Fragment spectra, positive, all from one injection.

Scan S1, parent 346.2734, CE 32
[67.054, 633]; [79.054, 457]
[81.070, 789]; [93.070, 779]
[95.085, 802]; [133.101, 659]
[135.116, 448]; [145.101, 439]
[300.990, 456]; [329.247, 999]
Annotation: Not annotated. Elutes at 0.0 min.

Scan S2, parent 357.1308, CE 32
[97.065, 104] "C6H9O+"; [109.065, 73] "C7H9O+"
[113.059, 54] "C6H9O2+"; [115.075, 42] "C6H11O2+"
[123.080, 59]; [139.075, 41] "C8H11O2+"
[169.085, 71] "C9H13O3+ (C9H9NaO3 lost)"; [225.052, 58] "C12H10NaO3+ (C6H12O3 lost)"
[339.180, 42]; [357.129, 999] "C18H22NaO6+ (precursor)"
Annotation: Ion C18H22NaO6+, likely [M+Na]+ of C18H22O6; structure open. Elutes at 1.5 min.
Chance of each structure for C18H22O6 [M+Na]+: aigialomycin D, CC1CC=CC(O)C(O)CCC=Cc2cc(O)cc(O)c2C(=O)O1, p=0.11; CC1CC(O)CC(=O)CCCC=Cc2cc(O)cc(O)c2C(=O)O1, p=0.04; none of these, p=0.85

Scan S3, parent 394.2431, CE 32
[95.085, 276] "C7H11+"; [97.065, 999] "C6H9O+"
[99.044, 575] "C5H7O2+"; [101.060, 516] "C5H9O2+"
[109.065, 296] "C7H9O+"; [113.059, 364] "C6H9O2+"
[115.075, 376] "C6H11O2+"; [123.080, 517]
[155.106, 262] "C9H15O2+"; [169.085, 314] "C9H13O3+"
Annotation: Ion C18H36NO8+, likely [M+NH4]+ of C18H32O8; structure open. Elutes at 1.5 min.

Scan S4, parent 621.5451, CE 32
[57.070, 289] "C4H9+"; [69.070, 272] "C5H9+"
[81.070, 378] "C6H9+"; [83.086, 256] "C6H11+"
[95.086, 302] "C7H11+"; [97.101, 256] "C7H13+"
[339.289, 588] "C21H39O3+"; [341.305, 544] "C21H41O3+"
[603.534, 999] "C39H71O4+ (H2O lost)"; [621.539, 362] "C39H73O5+ (precursor)"
Annotation: Ion C39H73O5+, likely [M+H]+ of C39H72O5; structure open. Class: Glycerolipids. Elutes at 0.5 min.

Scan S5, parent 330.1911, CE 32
[109.065, 420] "C7H9O+"; [111.044, 291] "C6H7O2+"
[113.059, 601] "C6H9O2+"; [123.080, 319]
[169.086, 999] "C9H13O3+ (C7H15NO3 lost)"; [235.133, 390] "C14H19O3+ (C2H9NO3 lost)"
[253.143, 743] "C14H21O4+ (C2H7NO2 lost)"; [295.154, 335] "C16H23O5+ (H2O + NH3 lost)"
[313.164, 774] "C16H25O6+ (NH3 lost)"; [330.191, 369] "C16H28NO6+ (precursor)"
Annotation: Ion C16H28NO6+, likely [M+NH4]+ of C16H24O6; structure open. Elutes at 1.6 min.

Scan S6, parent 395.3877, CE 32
[57.070, 536] "C4H9+"; [69.070, 999] "C5H9+"
[71.085, 317] "C5H11+"; [81.070, 372] "C6H9+"
[83.085, 580] "C6H11+"; [95.085, 576] "C7H11+"
[97.101, 495] "C7H13+"; [109.101, 633] "C8H13+"
[111.116, 337] "C8H15+"; [395.385, 618] "C26H51O2+ (precursor)"
Annotation: Composition C26H51O2+; not identified further. Elutes at 0.2 min.

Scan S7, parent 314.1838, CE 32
[72.081, 61] "C4H10N+"; [81.070, 38] "C6H9+"
[95.086, 43] "C7H11+"; [111.080, 33] "C7H11O+"
[181.010, 36]; [197.153, 71] "C12H21O2+ (C4H4N3Na lost)"
[208.133, 44] "C12H18NO2+ (C4H7N2Na lost)"; [279.232, 55]
[297.244, 54]; [314.184, 999] "C16H25N3NaO2+ (precursor)"
Annotation: Ion C16H25N3NaO2+, likely [M+Na]+ of C16H25N3O2; structure open. This ion alone may not settle the call. Elutes at 1.3 min.

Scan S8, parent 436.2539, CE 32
[57.034, 224] "C3H5O+"; [59.049, 228] "C3H7O+"
[95.085, 233] "C7H11+"; [97.065, 797] "C6H9O+"
[99.044, 999] "C5H7O2+"; [101.060, 432] "C5H9O2+"
[113.059, 599] "C6H9O2+"; [123.080, 379]
[157.085, 227] "C8H13O3+"; [436.258, 484] "C20H38NO9+ (precursor)"
Annotation: Ion C20H38NO9+, likely [M+NH4]+ of C20H34O9; structure open. Elutes at 0.6 min.

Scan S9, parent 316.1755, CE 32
[109.065, 175] "C7H9O+"; [111.044, 185] "C6H7O2+"
[155.070, 337] "C8H11O3+ (C7H15NO3 lost)"; [175.112, 147] "C12H15O+ (C3H11NO5 lost)"
[193.122, 152] "C12H17O2+ (C3H9NO4 lost)"; [253.143, 215] "C14H21O4+ (CH5NO2 lost)"
[263.128, 247] "C15H19O4+ (2 H2O + NH3 lost)"; [281.138, 437] "C15H21O5+ (H2O + NH3 lost)"
[299.148, 999] "C15H23O6+ (NH3 lost)"; [316.175, 142] "C15H26NO6+ (precursor)"
Annotation: Ion C15H26NO6+, likely [M+NH4]+ of C15H22O6; structure open. Elutes at 1.5 min.

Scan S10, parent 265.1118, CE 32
[81.045, 47] "C4H5N2+ (C8H12N2OS lost)"; [122.071, 999] "C6H8N3+ (C6H9NOS lost)"
[144.048, 252] "C6H10NOS+ (C6H7N3 lost)"
Annotation: Composition C12H17N4OS+; not identified further. Class: Diazines. Elutes at 1.4 min.

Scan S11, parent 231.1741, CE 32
[95.085, 188] "C7H11+ (C9H12O lost)"; [119.085, 181] "C9H11+ (C7H12O lost)"
[141.000, 338]; [143.085, 197] "C11H11+ (C5H12O lost)"
[157.101, 191] "C12H13+ (C4H10O lost)"; [158.027, 462]
[189.111, 295]; [213.163, 515] "C16H21+ (H2O lost)"
[214.089, 464]; [231.174, 999] "C16H23O+ (precursor)"
Annotation: Composition C16H23O+; not identified further. Elutes at 0.5 min.

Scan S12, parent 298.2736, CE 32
[57.070, 698] "C4H9+"; [69.070, 892] "C5H9+"
[81.070, 694] "C6H9+"; [83.085, 947] "C6H11+"
[97.101, 999] "C7H13+"; [109.101, 600] "C8H13+ (C10H23NO2 lost)"
[248.245, 661]; [263.236, 635] "C18H31O+ (H2O + NH3 lost)"
[266.254, 584]; [280.237, 501]
Annotation: Composition C18H36NO2+; not identified further. Elutes at 0.1 min.

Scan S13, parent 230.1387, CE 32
[99.044, 61] "C5H7O2+ (C6H13NO2 lost)"; [107.085, 116] "C8H11+ (C3H9NO4 lost)"
[109.065, 302] "C7H9O+ (C4H11NO3 lost)"; [135.080, 56] "C9H11O+ (C2H9NO3 lost)"
[153.091, 153] "C9H13O2+ (C2H7NO2 lost)"; [155.070, 999] "C8H11O3+ (C3H9NO lost)"
[177.091, 82] "C11H13O2+ (2 H2O + NH3 lost)"; [195.101, 116] "C11H15O3+ (H2O + NH3 lost)"
[198.123, 98]; [213.112, 206] "C11H17O4+ (NH3 lost)"
Annotation: Ion C11H20NO4+, likely [M+NH4]+ of C11H16O4; structure open. Elutes at 1.5 min.

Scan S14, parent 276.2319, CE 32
[79.054, 922] "C6H7+ (C12H23NO lost)"; [81.070, 999] "C6H9+ (C12H21NO lost)"
[91.054, 645] "C7H7+ (C11H23NO lost)"; [93.070, 934] "C7H9+ (C11H21NO lost)"
[95.085, 667] "C7H11+ (C11H19NO lost)"; [111.080, 649] "C7H11O+ (C11H19N lost)"
[115.075, 742]; [119.086, 691] "C9H11+ (C9H19NO lost)"
[121.101, 736]; [241.108, 677]
Annotation: Composition C18H30NO+; not identified further. This ion alone may not settle the call. Elutes at 0.1 min.

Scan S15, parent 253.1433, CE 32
[113.059, 999] "C6H9O2+ (C8H12O2 lost)"; [115.075, 296] "C6H11O2+ (C8H10O2 lost)"
[123.080, 598]; [125.059, 283] "C7H9O2+ (C7H12O2 lost)"
[175.111, 270] "C12H15O+ (C2H6O3 lost)"; [193.122, 394] "C12H17O2+ (C2H4O2 lost)"
[195.101, 474] "C11H15O3+ (C3H6O lost)"; [217.122, 259] "C14H17O2+ (2 H2O lost)"
[235.132, 647] "C14H19O3+ (H2O lost)"; [253.143, 737] "C14H21O4+ (precursor)"
Annotation: Composition C14H21O4+; not identified further. Elutes at 1.6 min.

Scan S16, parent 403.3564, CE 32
[81.070, 130] "C6H9+"; [83.085, 77] "C6H11+"
[95.085, 147] "C7H11+"; [109.101, 87] "C8H13+"
[133.101, 99] "C10H13+"; [159.117, 165] "C12H15+"
[213.163, 82] "C16H21+ (C11H26O2 lost)"; [367.335, 481] "C27H43+ (2 H2O lost)"
[385.346, 999] "C27H45O+ (H2O lost)"; [403.353, 283] "C27H47O2+ (precursor)"
Annotation: Ion formula probably C27H47O2+. Elutes at 0.1 min.
Chance of each structure for C27H46O2 [M+H]+: 7alpha-Hydroxycholesterol, CC(C)CCCC(C)C1CCC2C3C(O)C=C4CC(O)CCC4(C)C3CCC12C, p=0.27; CC(C)CCCC(C)C1CCC2(O)C3CC=C4CC(O)CCC4(C)C3CCC12C, p=0.13; 5Alpha-Cholestan-3Beta-Ol-6-One, CC(C)CCCC(C)C1CCC2C3CC(=O)C4CC(O)CCC4(C)C3CCC12C, p=0.08; CCCCCCCCC1CCC2C3CC(=O)C4CC(O)CCC4(C)C3CCC12C, p=0.05; 5a-hydroxy-6-ketocholestane, CC(C)CCCC(C)C1CCC2C3CC(=O)C4(O)CCCCC4(C)C3CCC12C, p=0.03; none of these, p=0.44

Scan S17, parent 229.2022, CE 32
[90.977, 49]; [92.981, 19]
[112.112, 25] "C7H14N+ (C4H11N3O lost)"; [113.071, 125] "C5H9N2O+ (C6H16N2 lost)"
[155.118, 387] "C8H15N2O+ (C3H10N2 lost)"; [212.175, 87] "C11H22N3O+ (NH3 lost)"
[229.202, 999] "C11H25N4O+ (precursor)"
Annotation: Ion C11H25N4O+, likely [M+H]+ of C11H24N4O; structure open. Elutes at 1.4 min.
Chance of each structure for C11H24N4O [M+H]+: NCCCNCCCCN1CCCNC1=O (in silico), p=0.15; N-(3-aminopropyl)-N'-(3-isocyanatopropyl)butane-1,4-diamine, NCCCNCCCCNCCCN=C=O, p=0.03; none of these, p=0.82

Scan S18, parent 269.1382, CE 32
[97.065, 422] "C6H9O+ (C8H12O4 lost)"; [109.065, 419] "C7H9O+ (C7H12O4 lost)"
[111.044, 489] "C6H7O2+ (C8H14O3 lost)"; [121.101, 431]
[123.080, 999]; [165.091, 904] "C10H13O2+ (C4H8O3 lost)"
[167.106, 387] "C10H15O2+ (C4H6O3 lost)"; [209.117, 396] "C12H17O3+ (C2H4O2 lost)"
[251.128, 482] "C14H19O4+ (H2O lost)"; [269.137, 847] "C14H21O5+ (precursor)"
Annotation: Composition C14H21O5+; not identified further. May be an in-source fragment. Elutes at 1.6 min.

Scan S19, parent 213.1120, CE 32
[93.070, 197] "C7H9+ (C4H8O4 lost)"; [107.085, 505] "C8H11+ (C3H6O4 lost)"
[109.065, 999] "C7H9O+ (C4H8O3 lost)"; [135.080, 174] "C9H11O+ (C2H6O3 lost)"
[137.059, 104] "C8H9O2+ (C3H8O2 lost)"; [149.096, 156] "C10H13O+ (CH2O2 + H2O lost)"
[153.091, 411] "C9H13O2+ (C2H4O2 lost)"; [177.091, 343] "C11H13O2+ (2 H2O lost)"
[195.101, 168] "C11H15O3+ (H2O lost)"; [213.110, 99] "C11H17O4+ (precursor)"
Annotation: Composition C11H17O4+; not identified further. Elutes at 1.5 min.

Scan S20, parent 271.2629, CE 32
[55.054, 144] "C4H7+"; [57.070, 325] "C4H9+"
[69.070, 250] "C5H9+"; [71.085, 189] "C5H11+"
[81.070, 231] "C6H9+ (C11H26O2 lost)"; [83.085, 203] "C6H11+ (C11H24O2 lost)"
[95.085, 231] "C7H11+ (C10H24O2 lost)"; [97.101, 165] "C7H13+ (C10H22O2 lost)"
[109.101, 155] "C8H13+ (C9H22O2 lost)"; [271.263, 999] "C17H35O2+ (precursor)"
Annotation: Ion C17H35O2+, likely [M+H]+ of C17H34O2; structure open. Class: Fatty Acyls. Elutes at 0.5 min.

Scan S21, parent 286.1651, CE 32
[111.044, 615] "C6H7O2+ (C8H17NO3 lost)"; [121.101, 212]
[123.080, 315]; [165.091, 556] "C10H13O2+ (C4H11NO3 lost)"
[167.106, 593] "C10H15O2+ (C4H9NO3 lost)"; [187.111, 157] "C13H15O+ (CH9NO4 lost)"
[205.122, 173] "C13H17O2+ (CH7NO3 lost)"; [233.117, 332] "C14H17O3+ (2 H2O + NH3 lost)"
[251.127, 575] "C14H19O4+ (H2O + NH3 lost)"; [269.138, 999] "C14H21O5+ (NH3 lost)"
Annotation: Ion C14H24NO5+, likely [M+NH4]+ of C14H20O5; structure open. Elutes at 1.4 min.

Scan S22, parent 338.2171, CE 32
[59.049, 541] "C3H7O+"; [73.065, 223] "C4H9O+"
[95.085, 238] "C7H11+"; [97.065, 978] "C6H9O+"
[99.044, 420] "C5H7O2+"; [101.060, 999] "C5H9O2+"
[115.075, 541] "C6H11O2+"; [121.101, 217]
[123.080, 899]; [131.070, 538] "C6H11O3+"
Annotation: Ion C15H32NO7+, likely [M+NH4]+ of C15H28O7; structure open. Elutes at 1.5 min.

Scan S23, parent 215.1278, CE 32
[84.081, 225]; [95.085, 291] "C7H11+ (C4H8O4 lost)"
[97.065, 999] "C6H9O+ (C5H10O3 lost)"; [99.044, 355] "C5H7O2+ (C6H12O2 lost)"
[101.060, 155] "C5H9O2+ (C6H10O2 lost)"; [109.101, 423] "C8H13+ (C3H6O4 lost)"
[123.080, 963]; [137.096, 221] "C9H13O+ (C2H6O3 lost)"
[179.106, 196] "C11H15O2+ (2 H2O lost)"; [181.122, 172]
Annotation: Formula only (level 4): ion C11H19O4+; adduct uncertain. Elutes at 1.6 min.

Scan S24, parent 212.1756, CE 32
[70.065, 101] "C4H8N+ (C7H14N2O lost)"; [72.081, 402] "C4H10N+ (C7H12N2O lost)"
[84.081, 206] "C5H10N+ (C6H12N2O lost)"; [124.075, 213] "C7H10NO+ (C4H12N2 lost)"
[126.091, 196] "C7H12NO+ (C4H10N2 lost)"; [141.102, 226] "C7H13N2O+ (C4H9N lost)"
[143.118, 135] "C7H15N2O+ (C4H7N lost)"; [180.149, 734] "C10H18N3+ (CH4O lost)"
[195.149, 137] "C11H19N2O+ (NH3 lost)"; [212.176, 999] "C11H22N3O+ (precursor)"
Annotation: Composition C11H22N3O+; not identified further. Elutes at 1.3 min.

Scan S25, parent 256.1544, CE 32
[109.065, 133] "C7H9O+ (C6H13NO3 lost)"; [111.044, 999] "C6H7O2+ (C7H15NO2 lost)"
[111.080, 384] "C7H11O+ (C6H11NO3 lost)"; [113.060, 92] "C6H9O2+ (C7H13NO2 lost)"
[121.101, 110]; [123.080, 79]
[193.122, 326] "C12H17O2+ (CH5NO2 lost)"; [221.117, 214] "C13H17O3+ (H2O + NH3 lost)"
[239.092, 122]; [239.128, 786] "C13H19O4+ (NH3 lost)"
Annotation: Composition C13H22NO4+; not identified further. Elutes at 1.5 min.

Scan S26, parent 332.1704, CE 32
[101.060, 221] "C5H9O2+"; [109.065, 427] "C7H9O+"
[111.044, 291] "C6H7O2+"; [167.106, 242] "C10H15O2+ (C5H11NO5 lost)"
[169.086, 999] "C9H13O3+ (C6H13NO4 lost)"; [227.128, 246] "C12H19O4+ (C3H7NO3 lost)"
[255.122, 258] "C13H19O5+ (C2H7NO2 lost)"; [315.142, 562] "C15H23O7+ (NH3 lost)"
[315.180, 286]; [332.169, 424] "C15H26NO7+ (precursor)"
Annotation: Ion C15H26NO7+, likely [M+NH4]+ of C15H22O7; structure open. Elutes at 1.5 min.

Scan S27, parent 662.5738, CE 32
[57.070, 201] "C4H9+"; [67.054, 138] "C5H7+"
[70.065, 291]; [81.070, 148] "C6H9+"
[95.085, 164] "C7H11+"; [269.226, 159] "C20H29+"
[287.236, 217] "C20H31O+"; [341.304, 999] "C21H41O3+"
[361.274, 151] "C23H37O3+"; [627.534, 286] "C41H71O4+ (H2O + NH3 lost)"
Annotation: Composition C41H76NO5+; not identified further. Class: Glycerolipids. Elutes at 1.2 min.

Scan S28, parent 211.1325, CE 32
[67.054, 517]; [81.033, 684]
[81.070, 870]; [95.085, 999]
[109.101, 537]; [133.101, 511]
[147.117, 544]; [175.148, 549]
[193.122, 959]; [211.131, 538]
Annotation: No confident match or formula. Elutes at 0.2 min.

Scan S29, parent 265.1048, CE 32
[81.045, 17]; [113.059, 18] "C6H9O2+ (C6H9NaO3 lost)"
[122.071, 330]; [123.081, 19]
[144.047, 94]; [153.054, 14] "C8H9O3+ (C4H9NaO2 lost)"
[177.088, 59] "C9H14NaO2+ (C3H4O3 lost)"; [191.067, 25] "C9H12NaO3+ (C3H6O2 lost)"
[219.100, 21] "C11H16NaO3+ (CH2O2 lost)"; [265.105, 999] "C12H18NaO5+ (precursor)"
Annotation: Composition C12H18NaO5+; not identified further. This ion alone may not settle the call. Elutes at 1.5 min.

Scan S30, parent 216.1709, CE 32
[70.065, 87] "C4H8N+ (C6H14N2O2 lost)"; [72.081, 251] "C4H10N+ (C6H12N2O2 lost)"
[80.948, 199]; [84.081, 999] "C5H10N+ (C5H12N2O2 lost)"
[86.096, 138] "C5H12N+ (C5H10N2O2 lost)"; [110.096, 132] "C7H12N+ (C3H10N2O2 lost)"
[116.070, 141] "C5H10NO2+ (C5H12N2 lost)"; [147.113, 79] "C6H15N2O2+ (C4H7N lost)"
[185.128, 160] "C9H17N2O2+ (CH5N lost)"; [216.171, 362] "C10H22N3O2+ (precursor)"
Annotation: Ion C10H22N3O2+, likely [M+H]+ of C10H21N3O2; structure open. Elutes at 1.4 min.

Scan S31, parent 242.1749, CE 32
[67.054, 748] "C5H7+ (C8H17NO3 lost)"; [69.070, 535] "C5H9+ (C8H15NO3 lost)"
[79.054, 543] "C6H7+ (C7H17NO3 lost)"; [81.070, 892] "C6H9+ (C7H15NO3 lost)"
[91.054, 431] "C7H7+ (C6H17NO3 lost)"; [93.070, 550] "C7H9+ (C6H15NO3 lost)"
[95.085, 999] "C7H11+ (C6H13NO3 lost)"; [109.101, 500] "C8H13+ (C5H11NO3 lost)"
[119.085, 432] "C9H11+ (C4H13NO3 lost)"; [207.138, 493] "C13H19O2+ (H2O + NH3 lost)"
Annotation: Composition C13H24NO3+; not identified further. Elutes at 0.5 min.

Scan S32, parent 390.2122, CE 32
[97.065, 206] "C6H9O+"; [101.060, 175] "C5H9O2+"
[109.065, 417] "C7H9O+"; [123.080, 228]
[169.086, 999] "C9H13O3+"; [233.153, 211] "C15H21O2+ (C3H11NO6 lost)"
[313.164, 259] "C16H25O6+ (C2H7NO2 lost)"; [355.175, 271] "C18H27O7+ (H2O + NH3 lost)"
[373.186, 200] "C18H29O8+ (NH3 lost)"; [390.217, 191]
Annotation: Ion C18H32NO8+, likely [M+NH4]+ of C18H28O8; structure open. Elutes at 1.4 min.

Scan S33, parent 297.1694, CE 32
[109.065, 655] "C7H9O+ (C9H16O4 lost)"; [111.044, 635] "C6H7O2+ (C10H18O3 lost)"
[113.060, 390] "C6H9O2+ (C10H16O3 lost)"; [123.080, 546]
[169.086, 999] "C9H13O3+ (C7H12O2 lost)"; [243.138, 415] "C16H19O2+ (3 H2O lost)"
[251.163, 527] "C15H23O3+ (CH2O2 lost)"; [261.148, 485] "C16H21O3+ (2 H2O lost)"
[279.159, 673] "C16H23O4+ (H2O lost)"; [297.169, 936] "C16H25O5+ (precursor)"
Annotation: Composition C16H25O5+; not identified further. Elutes at 1.6 min.

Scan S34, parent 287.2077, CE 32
[82.945, 302]; [90.977, 97]
[113.071, 191] "C5H9N2O+ (C8H18N2O2 lost)"; [116.070, 72] "C5H10NO2+ (C8H17N3O lost)"
[150.976, 24]; [155.118, 439] "C8H15N2O+ (C5H12N2O2 lost)"
[218.920, 115]; [218.986, 38]
[255.181, 170] "C12H23N4O2+ (CH4O lost)"; [287.207, 999] "C13H27N4O3+ (precursor)"
Annotation: Composition C13H27N4O3+; not identified further. Elutes at 1.3 min.

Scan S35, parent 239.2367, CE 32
[55.054, 166] "C4H7+ (C12H24O lost)"; [57.070, 999] "C4H9+ (C12H22O lost)"
[67.054, 352] "C5H7+ (C11H24O lost)"; [69.070, 246] "C5H9+ (C11H22O lost)"
[71.085, 749] "C5H11+ (C11H20O lost)"; [81.070, 524] "C6H9+ (C10H22O lost)"
[83.085, 296] "C6H11+ (C10H20O lost)"; [85.101, 395] "C6H13+ (C10H18O lost)"
[95.085, 699] "C7H11+ (C9H20O lost)"; [109.101, 362] "C8H13+ (C8H18O lost)"
Annotation: Composition C16H31O+; not identified further. Elutes at 0.5 min.

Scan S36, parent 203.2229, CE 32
[58.065, 61] "C3H8N+ (C7H19N3 lost)"; [72.081, 84] "C4H10N+ (C6H17N3 lost)"
[84.081, 103] "C5H10N+ (C5H17N3 lost)"; [97.065, 60]
[112.112, 684]; [129.138, 999] "C7H17N2+ (piece *CCCCNCCCN)"
[203.223, 299] "C10H27N4+ (precursor)"
Annotation: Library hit: Spermine; C10H26N4; [M+H]+; NCCCNCCCCNCCCN. (Organic nitrogen compounds / Organonitrogen compounds). Elutes at 1.5 min.

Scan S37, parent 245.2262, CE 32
[81.070, 188] "C6H9+ (C12H20 lost)"; [91.054, 160] "C7H7+ (C11H22 lost)"
[95.085, 179] "C7H11+ (C11H18 lost)"; [105.070, 158] "C8H9+ (C10H20 lost)"
[119.085, 193] "C9H11+ (C9H18 lost)"; [121.101, 160]
[133.101, 213] "C10H13+ (C8H16 lost)"; [147.116, 180] "C11H15+ (C7H14 lost)"
[161.132, 161] "C12H17+ (C6H12 lost)"; [245.226, 999] "C18H29+ (precursor)"
Annotation: Composition C18H29+; not identified further. Elutes at 0.5 min.

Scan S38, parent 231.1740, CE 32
[95.085, 190] "C7H11+ (C9H12O lost)"; [119.085, 202] "C9H11+ (C7H12O lost)"
[141.000, 400]; [143.085, 203] "C11H11+ (C5H12O lost)"
[157.101, 201] "C12H13+ (C4H10O lost)"; [158.027, 543]
[189.111, 281]; [213.163, 574] "C16H21+ (H2O lost)"
[214.089, 458]; [231.174, 999] "C16H23O+ (precursor)"
Annotation: Composition C16H23O+; not identified further. Elutes at 0.0 min.

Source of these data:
Organism or sample type: Mus musculus
Mass spectrometer: Thermo Q Exactive HF hybrid Orbitrap
This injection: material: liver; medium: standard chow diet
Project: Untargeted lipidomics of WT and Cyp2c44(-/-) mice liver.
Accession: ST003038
